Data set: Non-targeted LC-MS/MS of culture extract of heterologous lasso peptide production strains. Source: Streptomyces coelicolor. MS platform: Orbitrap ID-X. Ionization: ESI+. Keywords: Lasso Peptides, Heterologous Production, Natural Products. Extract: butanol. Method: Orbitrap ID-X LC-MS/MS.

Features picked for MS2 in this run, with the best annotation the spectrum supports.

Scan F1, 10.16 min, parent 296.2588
strong (>30%): 67.0539 [C5H7+] 69.0695 [C5H9+] 79.0539 [C6H7+] 81.0695 [C6H9+] 83.0852 [C6H11+] 93.0695 [C7H9+] 95.0852 [C7H11+] 107.0851 [C8H11+] 109.1008 [C8H13+] 121.1008 [C9H13+] 135.1165 [C10H15+] 149.1322 [C11H17+]
medium (5-30%): 57.0696 [C4H9+] 71.0852 [C5H11+] 91.0539 [C7H7+] 97.0644 [C6H9O+] 97.1008 [C7H13+] 105.0695 [C8H9+] 111.0800 [C7H11O+] 119.0852 [C9H11+] 123.1164 [C9H15+] 131.0853 [C10H11+] 133.1007 [C10H13+] 137.1322 [C10H17+] 139.0750 [C8H11O2+] 147.1167 [C11H15+] 151.1479 [C11H19+] 161.1323 [C12H17+] 163.1115 163.1480 [C12H19+] 167.1429 [C11H19O+] 233.2266 [C17H29+ loss of CH5NO2] 243.2109 [C18H27+ loss of 2 H2O + NH3] 261.2212 [C18H29O+ loss of H2O + NH3]
weak (<5%): 159.1165 [C12H15+] 177.1634 [C13H21+]
What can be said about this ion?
Composition C18H34NO2+; not identified further. (p = 0.98)

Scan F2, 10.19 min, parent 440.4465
strong (>30%): 69.0698 [C5H9+] 440.4462 [C28H58NO2+ precursor]
medium (5-30%): 111.1167 [C8H15+] 139.1117 [C9H15O+] 157.1223 [C9H17O2+] 170.1540 [C10H20NO+] 228.2688 [C15H34N+]
weak (<5%): 67.0542 81.0698 87.0803 89.0596 95.0855 97.0647 97.1012 121.1011 133.0858 213.1851 [C13H25O2+] 294.3164 366.3732 [C24H48NO+ loss of C4H10O] 384.3844 [C24H50NO2+ loss of C4H8]
What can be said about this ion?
Best ion formula, uncertain: C28H58NO2+. (p = 0.51)

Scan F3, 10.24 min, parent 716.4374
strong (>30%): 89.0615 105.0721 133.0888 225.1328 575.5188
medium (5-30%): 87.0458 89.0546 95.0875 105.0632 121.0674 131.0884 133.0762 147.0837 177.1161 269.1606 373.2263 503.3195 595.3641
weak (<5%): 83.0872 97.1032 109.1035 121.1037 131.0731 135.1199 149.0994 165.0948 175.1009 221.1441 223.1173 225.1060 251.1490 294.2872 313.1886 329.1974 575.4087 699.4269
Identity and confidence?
No annotation.

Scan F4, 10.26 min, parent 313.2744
strong (>30%): 67.0539 [C5H7+] 69.0695 [C5H9+] 71.0852 [C5H11+] 81.0695 [C6H9+] 83.0851 [C6H11+] 85.1008 [C6H13+] 95.0852 [C7H11+] 109.1008 [C8H13+] 313.2740 [C19H37O3+ precursor]
medium (5-30%): 86.0597 89.0593 97.1008 [C7H13+] 103.0749 [C5H11O2+] 123.1164 [C9H15+] 137.1318 [C10H17+] 257.2478 [C16H33O2+ loss of C3H4O]
weak (<5%): 71.0489 75.0437 79.0540 85.0645 85.0757 93.0696 97.0644 101.0594 103.0822 103.0862 107.0851 111.1166 [C8H15+] 117.0917 121.1011 135.1165 149.1312 151.1482 165.1631 213.9406 215.9565
Identity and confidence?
Composition C19H37O3+; not identified further. Class: Glycerolipids. (p = 1.00)

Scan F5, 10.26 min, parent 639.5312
strong (>30%): 84.0803 [C5H10N+] 129.1017 [C6H13N2O+] 366.2641 [C21H36NO4+] 639.5309 [C37H71N2O6+ precursor]
medium (5-30%): 130.0858 [C6H12NO2+] 228.1229 [C11H18NO4+] 383.2912 [C21H39N2O4+] 384.2751 [C21H38NO5+] 401.3017 [C21H41N2O5+] 621.5206 [C37H69N2O5+ loss of H2O]
weak (<5%): 81.0694 83.0850 95.0851 109.1007 112.0752 147.1126 245.1496 322.3105 349.3216 352.2480 367.3319 370.2593 483.3792 622.5043
Annotation?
Likely formula C37H70N2O6 ([M+H]+, ion C37H71N2O6+). Class: Carboxylic acids and derivatives. (p = 0.90)

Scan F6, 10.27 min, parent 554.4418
strong (>30%): 340.3205 [C21H42NO2+]
medium (5-30%): 81.0696 [C6H9+] 102.0910 [C5H12NO+] 115.0387 [C5H7O3+] 123.1165 [C9H15+] 283.2632 [C18H35O2+] 554.4405 [C32H60NO6+ precursor]
weak (<5%): 84.0806 89.0594 95.0852 105.0696 133.0857 155.0101 211.2052 283.2276 300.2906 312.2614 327.1989 340.3698 366.3359 [C23H44NO2+]
Which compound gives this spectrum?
Composition C32H60NO6+; not identified further. Class: Fatty Acyls. (p = 0.96)

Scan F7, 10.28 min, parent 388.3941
strong (>30%): 91.0541 [C7H7+] 388.3938 [C27H50N+ precursor]
medium (5-30%): 220.2060 [C15H26N+] 296.3312 [C20H42N+ loss of C7H8]
weak (<5%): 94.0650 192.1744 [C13H22N+] 220.1817
Identity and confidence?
Composition C27H50N+; not identified further. Class: Benzene and substituted derivatives. (p = 1.00)

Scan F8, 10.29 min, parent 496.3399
strong (>30%): 89.0598 105.0700 [C8H9+] 133.0861 271.1542 283.1753
medium (5-30%): 104.1071 [C5H14NO+] 121.0650 [C8H9O+] 165.0911 [C10H13O2+] 177.1122 184.0735 [C5H15NO4P+] 197.1902 [C13H25O+] 239.1490 375.2159
weak (<5%): 71.0856 81.0700 83.0857 86.0965 87.0440 [C4H7O2+] 95.0491 95.0857 97.1011 103.0390 109.1014 123.1169 125.0002 131.0853 147.0806 179.1793 195.1228 209.1167 221.1387 227.1283 271.1203 297.1530 313.2757 496.3344 [C24H51NO7P+ precursor]
Best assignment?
Composition C24H51NO7P+; not identified further. Class: Glycerophospholipids. (p = 0.98)

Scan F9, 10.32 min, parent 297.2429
strong (>30%): 57.0698 [C4H9+] 67.0541 [C5H7+] 69.0698 [C5H9+] 81.0697 [C6H9+] 93.0697 [C7H9+] 95.0854 [C7H11+] 107.0854 [C8H11+] 109.1011 [C8H13+] 141.0910 [C8H13O2+] 167.1067 [C10H15O2+]
medium (5-30%): 71.0491 [C4H7O+] 71.0854 [C5H11+] 79.0540 [C6H7+] 83.0854 [C6H11+] 91.0541 [C7H7+] 97.1010 [C7H13+] 99.0439 [C5H7O2+] 105.0698 [C8H9+] 119.0853 [C9H11+] 121.1012 [C9H13+] 123.0804 [C8H11O+] 123.1168 [C9H15+] 127.0755 [C7H11O2+] 129.0541 [C6H9O3+] 133.1011 [C10H13+] 135.1165 [C10H15+] 147.1168 [C11H15+] 155.1066 [C9H15O2+] 157.0865 [C8H13O3+] 171.1017 [C9H15O3+] 181.1226 [C11H17O2+] 185.1175 [C10H17O3+] 195.1382 [C12H19O2+] 209.1543 [C13H21O2+ loss of C5H12O] 223.1701 [C14H23O2+ loss of C4H10O] 279.2335
Which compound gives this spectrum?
Composition C18H33O3+; not identified further. (p = 1.00)

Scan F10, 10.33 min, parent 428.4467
strong (>30%): 354.3727 [C23H48NO+ loss of C4H10O]
medium (5-30%): 282.3156 [C19H40N+] 298.3106 [C19H40NO+]
weak (<5%): 84.0806 98.0961 100.1118 102.0911 [C5H12NO+] 116.0705 158.1537 226.2531 [C15H32N+] 228.2689 240.2686 [C16H34N+] 280.3001
Annotation?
Likely formula C27H57NO2 ([M+H]+, ion C27H58NO2+). Class: Organooxygen compounds. (p = 0.87)

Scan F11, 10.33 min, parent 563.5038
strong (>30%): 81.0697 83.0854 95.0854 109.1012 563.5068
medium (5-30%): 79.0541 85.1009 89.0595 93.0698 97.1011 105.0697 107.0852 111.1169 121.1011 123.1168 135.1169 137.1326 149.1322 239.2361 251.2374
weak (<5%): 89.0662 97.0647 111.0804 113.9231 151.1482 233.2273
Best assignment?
No annotation.

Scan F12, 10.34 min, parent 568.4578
strong (>30%): 368.3526 [C23H46NO2+]
medium (5-30%): 81.0698 [C6H9+] 102.0912 [C5H12NO+] 123.1167 [C9H15+] 311.2950 [C20H39O2+] 568.4571 [C33H62NO6+ precursor]
weak (<5%): 84.0806 95.0855 101.0231 283.2633 311.3366 328.3212 340.3212 [C21H42NO2+] 394.3683 [C25H48NO2+]
What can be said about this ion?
Composition C33H62NO6+; not identified further. Class: Fatty Acyls. (p = 0.99)

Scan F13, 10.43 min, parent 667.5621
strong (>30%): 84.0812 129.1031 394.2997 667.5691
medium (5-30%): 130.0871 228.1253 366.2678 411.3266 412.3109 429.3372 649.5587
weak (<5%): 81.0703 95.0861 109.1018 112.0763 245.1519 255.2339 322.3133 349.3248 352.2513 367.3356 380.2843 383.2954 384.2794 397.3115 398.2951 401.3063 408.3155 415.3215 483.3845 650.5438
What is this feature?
No confident match or formula.

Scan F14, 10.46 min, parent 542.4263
strong (>30%): 89.0596 [C4H9O2+] 133.0858 [C6H13O3+] 371.2276 [C16H35O9+]
medium (5-30%): 177.1121 [C8H17O4+] 327.2010 [C14H31O8+]
weak (<5%): 73.0646 87.0439 [C4H7O2+] 131.0704 151.0968 195.1227 221.1385 239.1491 265.1645 283.1753 542.4297 [C27H60NO9+ precursor]
Best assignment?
Likely formula C27H56O9 ([M+NH4]+, ion C27H60NO9+). Class: Organooxygen compounds. (p = 0.99).
Ranked candidates for C27H56O9 [M+NH4]+: CCCCCCCCCCCOCCOCCOCCOCCOCCOCCOCCOCCO 18%; CCCCCCCCCC(C)OCCOCCOCCOCCOCCOCCOCCOCCO (in silico) 10%; CCCCCCCCC(CC)OCCOCCOCCOCCOCCOCCOCCOCCO (in silico) 4%; something else 68%

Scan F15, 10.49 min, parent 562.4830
strong (>30%): 562.4823 [C35H64NO4+ precursor]
medium (5-30%): 81.0695 [C6H9+] 95.0851 [C7H11+] 102.0545 [C4H8NO2+] 109.1008 [C8H13+] 123.1164 [C9H15+] 137.1321 [C10H17+] 163.1477 [C12H19+] 191.1791 [C14H23+] 526.4609 [C35H60NO2+ loss of 2 H2O] 544.4713 [C35H62NO3+ loss of H2O]
weak (<5%): 90.0546 [C3H8NO2+] 105.0697 [C8H9+] 107.0851 [C8H11+] 119.0851 [C9H11+] 120.0650 [C4H10NO3+] 121.1007 [C9H13+] 128.0704 [C6H10NO2+] 129.0543 [C6H9O3+] 133.1008 [C10H13+] 135.1164 [C10H15+] 147.1163 [C11H15+] 149.1320 [C11H17+] 159.1167 [C12H15+] 161.1322 [C12H17+] 175.1476 [C13H19+] 176.1277 [C8H18NO3+] 177.1634 [C13H21+] 189.1638 [C14H21+] 217.1586 [C15H21O+] 231.2108 [C17H27+] 252.1957 [C15H26NO2+] 320.2585 [C20H34NO2+] 334.2749 [C21H36NO2+] 338.2681 [C20H36NO3+] 352.2844 [C21H38NO3+]
Best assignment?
Likely formula C35H63NO4 ([M+H]+, ion C35H64NO4+). (p = 0.93).
Ranked candidates for C35H63NO4 [M+H]+: 35-aminobacteriohopane-31,32,33,34-tetrol, CC(CC(O)C(O)C(O)C(O)CN)C1CCC2(C)C1CCC1(C)C2CCC2C3(C)CCCC(C)(C)C3CCC21C 16%; CC(C(O)C(O)C(O)C(O)CN)C1CCC2(C)C1CCC1(C)C2CCC2C3(C)CCC(C)C(C)(C)C3CCC21C (in silico) 5%; something else 79%

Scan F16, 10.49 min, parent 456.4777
strong (>30%): 382.4045 [C25H52NO+ loss of C4H10O]
medium (5-30%): 310.3471 [C21H44N+] 326.3417 [C21H44NO+]
weak (<5%): 84.0806 85.0647 89.0596 98.0963 100.1120 102.0912 [C5H12NO+] 133.0860 158.1542 254.2846 256.2998 268.2998 308.3320
What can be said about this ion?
Likely formula C29H61NO2 ([M+H]+, ion C29H62NO2+). Class: Organooxygen compounds. (p = 0.79)

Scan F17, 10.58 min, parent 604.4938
strong (>30%): 604.4926 [C37H66NO5+ precursor]
medium (5-30%): 81.0694 [C6H9+] 95.0850 [C7H11+] 107.0849 [C8H11+] 109.1007 [C8H13+] 121.1007 [C9H13+] 123.1161 [C9H15+] 135.1162 [C10H15+] 137.1318 [C10H17+] 149.1319 [C11H17+] 163.1475 [C12H19+] 191.1785 [C14H23+] 201.1632 [C15H21+] 510.4650 [C35H60NO+ loss of C2H6O4] 528.4756 [C35H62NO2+ loss of C2H4O3] 586.4816 [C37H64NO4+ loss of H2O]
weak (<5%): 76.0389 [C2H6NO2+] 89.0591 93.0694 [C7H9+] 97.0643 [C6H9O+] 97.1007 [C7H13+] 113.0589 [C6H9O2+] 118.0496 [C4H8NO3+] 119.0849 [C9H11+] 133.0854 133.1004 [C10H13+] 147.1163 [C11H15+] 159.1165 [C12H15+] 161.1317 [C12H17+] 175.1477 [C13H19+] 177.1629 [C13H21+] 187.1479 [C14H19+] 189.1632 [C14H21+] 205.1944 [C15H25+] 231.2106 [C17H27+] 492.4546 [C35H58N+]
What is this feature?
Composition C37H66NO5+; not identified further. (p = 0.91)

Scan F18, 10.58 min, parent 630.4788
strong (>30%): 89.0596 [C4H9O2+] 133.0860 [C6H13O3+]
medium (5-30%): 85.1011 [C6H13+] 87.0440 [C4H7O2+] 105.0699 177.1126 [C8H17O4+] 415.2565 459.2827
weak (<5%): 90.0630 91.0643 95.0857 97.1012 [C7H13+] 99.1169 [C7H15+] 113.1326 [C8H17+] 117.0909 [C6H13O2+] 131.0705 [C6H11O3+] 134.0897 175.0970 [C8H15O4+] 195.1234 [C8H19O5+] 221.1390 [C10H21O5+] 239.1481 [C10H23O6+] 243.2330 265.1652 [C12H25O6+] 283.1766 309.1925 327.2017 [C14H31O8+] 371.2297 416.2567 417.2614 612.5101 613.4504 [C31H65O11+ loss of NH3]
What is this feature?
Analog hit: Polidocanol | CCCCCCCCCCCCOCCOCCOCCOCCOCCOCCOCCOCCOCCO | [M+NH4]+ | delta +30.0106 | +CH2O. Formula C31H64O11, [M+NH4]+. The formula is firmer than the structure.
